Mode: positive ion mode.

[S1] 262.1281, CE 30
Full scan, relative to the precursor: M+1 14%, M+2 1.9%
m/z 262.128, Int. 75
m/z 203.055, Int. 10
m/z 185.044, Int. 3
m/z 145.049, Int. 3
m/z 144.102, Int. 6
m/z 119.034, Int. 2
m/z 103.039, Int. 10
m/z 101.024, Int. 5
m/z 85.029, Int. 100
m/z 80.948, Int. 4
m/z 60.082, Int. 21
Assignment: [M+H]+ of CAR 4:1;O2, C11H19NO6; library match, given at the level the spectrum supports. Only the carbons, unsaturation and extra oxygens of the chain are known. Elutes at 0.2 min.
Peak assignments: 60.082 = C3H10N+; 85.029 = C4H5O2+; 101.024 = C4H5O3+; 103.039 = C4H7O3+; 144.102 = C7H14NO2+; 185.044 = C8H9O5+; 203.055 = C8H11O6+; 262.128 = C11H20NO6+ precursor

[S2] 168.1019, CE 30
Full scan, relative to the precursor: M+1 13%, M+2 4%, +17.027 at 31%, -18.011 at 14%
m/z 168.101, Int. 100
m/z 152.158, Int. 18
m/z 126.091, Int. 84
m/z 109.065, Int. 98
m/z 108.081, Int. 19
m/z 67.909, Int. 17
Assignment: The ion is C9H14NO2+. Confidence 1.00. Elutes at 0.1 min.
Structure candidates for C9H10O2 [M+NH4]+, most likely first: p-Tolyl acetate, CC(=O)Oc1ccc(C)cc1 (24%); other (76%)
Peak assignments: 108.081 = C7H10N+; 109.065 = C7H9O+; 126.091 = C7H12NO+; 168.101 = C9H14NO2+ precursor

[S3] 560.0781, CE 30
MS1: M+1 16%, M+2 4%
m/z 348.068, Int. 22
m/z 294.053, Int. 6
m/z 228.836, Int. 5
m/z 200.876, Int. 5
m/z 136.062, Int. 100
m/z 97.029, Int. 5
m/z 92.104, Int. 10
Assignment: Adenosine 5'-diphosphoribose, Nc1ncnc2c1ncn2C1OC(COP(=O)(O)OP(=O)(O)OCC(O)C(O)C(O)C=O)C(O)C1O or a close isomer (C15H23N5O14P2, [M+H]+). Confidence 0.98. Elutes at 0.2 min.
Structure candidates for C15H23N5O14P2 [M+H]+, most likely first: Adenosine 5'-diphosphoribose, Nc1ncnc2c1ncn2C1OC(COP(=O)(O)OP(=O)(O)OCC2OC(O)C(O)C2O)C(O)C1O (13%); other (87%)
Peak assignments: 97.029 = C5H5O2+

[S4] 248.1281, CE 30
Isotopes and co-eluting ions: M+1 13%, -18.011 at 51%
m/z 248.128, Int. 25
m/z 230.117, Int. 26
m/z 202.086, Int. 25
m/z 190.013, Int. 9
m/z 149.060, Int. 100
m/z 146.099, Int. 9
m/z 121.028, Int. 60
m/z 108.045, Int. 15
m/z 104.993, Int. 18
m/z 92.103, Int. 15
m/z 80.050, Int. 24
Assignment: The ion is C14H18NO3+. Confidence 0.99. Elutes at 0.6 min.
Peak assignments: 80.050 = C5H6N+; 108.045 = C6H6NO+; 121.028 = C7H5O2+; 149.060 = C9H9O2+; 248.128 = C14H18NO3+ precursor

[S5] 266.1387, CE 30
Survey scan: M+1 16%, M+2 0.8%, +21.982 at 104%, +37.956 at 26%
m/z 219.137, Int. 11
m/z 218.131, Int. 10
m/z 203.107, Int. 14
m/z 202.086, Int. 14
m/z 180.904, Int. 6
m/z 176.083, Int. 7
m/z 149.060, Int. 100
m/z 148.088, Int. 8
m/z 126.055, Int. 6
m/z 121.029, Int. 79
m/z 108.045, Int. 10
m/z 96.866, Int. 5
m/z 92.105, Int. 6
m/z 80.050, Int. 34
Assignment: The ion is C14H20NO4+. Confidence 0.99. Elutes at 0.6 min.
Peak assignments: 80.050 = C5H6N+; 108.045 = C6H6NO+; 121.029 = C7H5O2+; 126.055 = C6H8NO2+; 149.060 = C9H9O2+; 202.086 = C12H12NO2+; 203.107 = C13H15O2+

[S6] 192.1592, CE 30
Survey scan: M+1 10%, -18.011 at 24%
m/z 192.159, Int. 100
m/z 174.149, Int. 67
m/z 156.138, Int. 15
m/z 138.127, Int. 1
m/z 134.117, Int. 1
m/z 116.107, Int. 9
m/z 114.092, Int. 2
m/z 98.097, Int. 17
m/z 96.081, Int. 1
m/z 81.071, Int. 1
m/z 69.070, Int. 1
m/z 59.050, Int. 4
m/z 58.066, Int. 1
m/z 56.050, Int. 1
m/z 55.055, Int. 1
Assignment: Putatively Triisopropanolamine (C9H21NO3, [M+H]+): CC(O)CN(CC(C)O)CC(C)O No standard was run, so an isomer is possible. Elutes at 0.3 min.
Peak assignments: 59.050 = C3H7O+; 81.071 = C6H9+; 96.081 = C6H10N+; 98.097 = C6H12N+; 114.092 = C6H12NO+; 116.107 = C6H14NO+; 156.138 = C9H18NO+; 174.149 = C9H20NO2+; 192.159 = C9H22NO3+ precursor

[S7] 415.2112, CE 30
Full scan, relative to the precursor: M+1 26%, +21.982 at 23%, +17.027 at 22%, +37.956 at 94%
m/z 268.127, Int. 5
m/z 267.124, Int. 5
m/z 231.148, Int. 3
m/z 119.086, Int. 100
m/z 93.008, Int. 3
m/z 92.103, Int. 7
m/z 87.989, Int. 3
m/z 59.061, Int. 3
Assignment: The ion is C24H31O6+. Confidence 0.91. Elutes at 0.7 min.
Structure candidates, most likely first: Schizandrin, COc1cc2c(c(OC)c1OC)-c1c(cc(OC)c(OC)c1OC)CC(C)(O)C(C)C2 as [M+H-H2O]+ (38%); Dimethyldibenzylidene sorbitol, Cc1ccc(C2OC3COC(c4ccc(C)c(C)c4)OC3C(C(O)CO)O2)cc1C as [M+H]+ (6%); other (56%)
Peak assignments: 119.086 = C9H11+; 267.124 = C14H19O5+

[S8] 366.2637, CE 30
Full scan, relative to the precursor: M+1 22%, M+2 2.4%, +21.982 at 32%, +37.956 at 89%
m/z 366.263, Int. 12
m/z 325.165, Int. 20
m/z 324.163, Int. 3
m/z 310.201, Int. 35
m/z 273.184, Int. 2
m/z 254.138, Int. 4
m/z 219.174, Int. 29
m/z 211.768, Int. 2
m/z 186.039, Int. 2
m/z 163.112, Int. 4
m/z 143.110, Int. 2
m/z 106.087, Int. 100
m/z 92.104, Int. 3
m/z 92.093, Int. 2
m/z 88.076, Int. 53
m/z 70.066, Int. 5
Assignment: Ion C21H36NO4+, likely [M+H]+ of C21H35NO4; structure open. Confidence 0.95. Elutes at 0.6 min.
Structure candidates for C21H35NO4 [M+H]+, most likely first: CC(C)(C)c1cc(CCC(=O)N(CCO)CCO)cc(C(C)(C)C)c1O (46%); other (54%)
Peak assignments: 70.066 = C4H8N+; 88.076 = C4H10NO+; 106.087 = C4H12NO2+; 163.112 = C11H15O+; 219.174 = C15H23O+; 366.263 = C21H36NO4+ precursor

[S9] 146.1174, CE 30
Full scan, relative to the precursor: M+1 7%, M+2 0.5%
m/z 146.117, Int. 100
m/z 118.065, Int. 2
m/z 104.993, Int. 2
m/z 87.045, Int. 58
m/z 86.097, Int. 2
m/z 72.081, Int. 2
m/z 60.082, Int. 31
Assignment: The ion is C7H16NO2+. Confidence 1.00. Elutes at 0.2 min.
Peak assignments: 60.082 = C3H10N+; 86.097 = C5H12N+; 87.045 = C4H7O2+; 146.117 = C7H16NO2+ precursor

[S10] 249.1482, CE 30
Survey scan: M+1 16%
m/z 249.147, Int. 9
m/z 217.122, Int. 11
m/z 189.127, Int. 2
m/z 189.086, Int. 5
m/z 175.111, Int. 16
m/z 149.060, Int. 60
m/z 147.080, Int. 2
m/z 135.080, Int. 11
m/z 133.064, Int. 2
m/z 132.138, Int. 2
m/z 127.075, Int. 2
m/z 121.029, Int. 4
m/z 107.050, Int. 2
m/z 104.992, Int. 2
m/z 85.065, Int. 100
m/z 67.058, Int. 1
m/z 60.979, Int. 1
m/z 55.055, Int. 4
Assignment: The ion is C15H21O3+. Confidence 1.00. Elutes at 0.4 min.
Structure candidates for C15H20O3 [M+H]+, most likely first: 1-(4-ethoxyphenyl)-2-(1-methoxycyclobutyl)ethanone, CCOc1ccc(C(=O)CC2(OC)CCC2)cc1 (8%); 1-(4-ethoxyphenyl)-2-(oxan-2-yl)ethanone, CCOc1ccc(C(=O)CC2CCCCO2)cc1 (5%); other (87%)
Peak assignments: 55.055 = C4H7+; 85.065 = C5H9O+; 121.029 = C7H5O2+; 135.080 = C9H11O+; 149.060 = C9H9O2+; 175.111 = C12H15O+; 217.122 = C14H17O2+; 249.147 = C15H21O3+ precursor

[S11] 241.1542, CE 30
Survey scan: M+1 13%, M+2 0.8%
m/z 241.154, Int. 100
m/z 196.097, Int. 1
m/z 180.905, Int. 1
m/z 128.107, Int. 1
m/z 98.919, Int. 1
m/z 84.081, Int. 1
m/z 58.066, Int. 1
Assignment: The ion is C12H21N2O3+. Confidence 1.00. Elutes at 0.2 min.
Structure candidates, most likely first: N,N-dimethyl-prolyl-proline, C[N+]1(C)CCCC1C(=O)N1CCCC1C(=O)O as [M]+ (30%); CN(C)CCC=CC(=O)N1CCCC1C(=O)O as [M+H]+ (in silico) (3%); other (67%)
Peak assignments: 58.066 = C3H8N+; 84.081 = C5H10N+; 128.107 = C7H14NO+; 196.097 = C10H14NO3+; 241.154 = C12H21N2O3+ precursor

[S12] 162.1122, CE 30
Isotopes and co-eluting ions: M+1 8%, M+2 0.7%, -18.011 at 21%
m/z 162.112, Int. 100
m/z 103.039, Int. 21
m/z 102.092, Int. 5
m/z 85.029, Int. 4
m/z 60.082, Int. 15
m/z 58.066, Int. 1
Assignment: The ion is C7H16NO3+. Confidence 1.00. Elutes at 0.2 min.
Peak assignments: 60.082 = C3H10N+; 85.029 = C4H5O2+; 102.092 = C5H12NO+; 103.039 = C4H7O3+; 162.112 = C7H16NO3+ precursor

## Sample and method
Sample origin: Homo sapiens
Acquired on: Thermo Q Exactive Orbitrap
Extract: MeOH:MeCN:H2O (5:3:2)
Material: cultured CD34+-derived reticulocytes
Method: lipidomics, positive mode
Data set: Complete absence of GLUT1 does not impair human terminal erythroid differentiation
